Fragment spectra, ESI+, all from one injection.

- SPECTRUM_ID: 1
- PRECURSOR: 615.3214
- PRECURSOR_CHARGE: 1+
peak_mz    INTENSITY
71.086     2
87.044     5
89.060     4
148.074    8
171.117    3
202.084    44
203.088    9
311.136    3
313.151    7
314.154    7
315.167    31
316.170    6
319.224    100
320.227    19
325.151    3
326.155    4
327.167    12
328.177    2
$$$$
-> Unassigned. RT = 5.4 min

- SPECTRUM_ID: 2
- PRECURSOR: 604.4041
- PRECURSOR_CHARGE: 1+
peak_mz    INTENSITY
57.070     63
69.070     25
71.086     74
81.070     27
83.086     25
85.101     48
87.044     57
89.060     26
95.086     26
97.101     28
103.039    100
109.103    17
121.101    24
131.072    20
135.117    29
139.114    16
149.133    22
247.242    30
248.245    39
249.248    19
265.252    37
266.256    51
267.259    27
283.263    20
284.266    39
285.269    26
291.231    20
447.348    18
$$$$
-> The ion is C31H58NO10+. Confidence 0.99. RT = 5.4 min.
Peak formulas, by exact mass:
57.070 C4H9+
69.070 C5H9+
71.086 C5H11+
81.070 C6H9+
83.086 C6H11+
85.101 C6H13+
87.044 C4H7O2+
89.060 C4H9O2+
95.086 C7H11+
97.101 C7H13+
103.039 C4H7O3+
121.101 C9H13+
135.117 C10H15+
149.133 C11H17+
247.242 C18H31+
265.252 C18H33O+
283.263 C18H35O2+
291.231 C19H31O2+
447.348 C28H47O4+ (loss of C3H11NO6)

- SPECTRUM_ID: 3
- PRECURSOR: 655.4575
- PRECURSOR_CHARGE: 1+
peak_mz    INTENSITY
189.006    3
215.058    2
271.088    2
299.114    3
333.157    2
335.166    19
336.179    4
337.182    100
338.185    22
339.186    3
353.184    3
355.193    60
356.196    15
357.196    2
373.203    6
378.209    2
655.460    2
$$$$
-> Not annotated. RT = 5.5 min

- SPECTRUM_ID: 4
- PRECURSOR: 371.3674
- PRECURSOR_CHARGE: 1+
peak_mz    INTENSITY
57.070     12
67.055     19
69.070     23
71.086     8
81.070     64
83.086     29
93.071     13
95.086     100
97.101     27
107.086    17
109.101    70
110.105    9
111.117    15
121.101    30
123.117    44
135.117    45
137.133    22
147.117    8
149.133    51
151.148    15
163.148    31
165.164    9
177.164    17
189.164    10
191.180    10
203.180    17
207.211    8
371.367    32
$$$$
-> The ion is C27H47+. Confidence 1.00. RT = 7.6 min.
Peak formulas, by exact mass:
57.070 C4H9+
67.055 C5H7+
69.070 C5H9+
71.086 C5H11+
81.070 C6H9+
83.086 C6H11+
93.071 C7H9+
95.086 C7H11+
97.101 C7H13+
107.086 C8H11+
109.101 C8H13+
111.117 C8H15+
121.101 C9H13+
123.117 C9H15+
135.117 C10H15+
137.133 C10H17+
147.117 C11H15+
149.133 C11H17+
151.148 C11H19+
163.148 C12H19+
165.164 C12H21+
177.164 C13H21+ (loss of C14H26)
189.164 C14H21+ (loss of C13H26)
191.180 C14H23+ (loss of C13H24)
203.180 C15H23+ (loss of C12H24)
207.211 C15H27+ (loss of C12H20)
371.367 C27H47+ precursor

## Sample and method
Sample origin: Mus musculus
MS platform: Q-Exactive
Preparation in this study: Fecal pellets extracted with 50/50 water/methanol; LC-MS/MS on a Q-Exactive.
Treatment: room air control
Extract: 50/50 water/methanol
Material: feces
Latitude and longitude as deposited: 32.84 N, 117.26 W
Genotype: LDLR knockout
Setting: On counter
Dose: 8 weeks
Time: collection 17
Cage: 4
Medium: high-fat diet
Data set: Mouse Fecal Metabolites
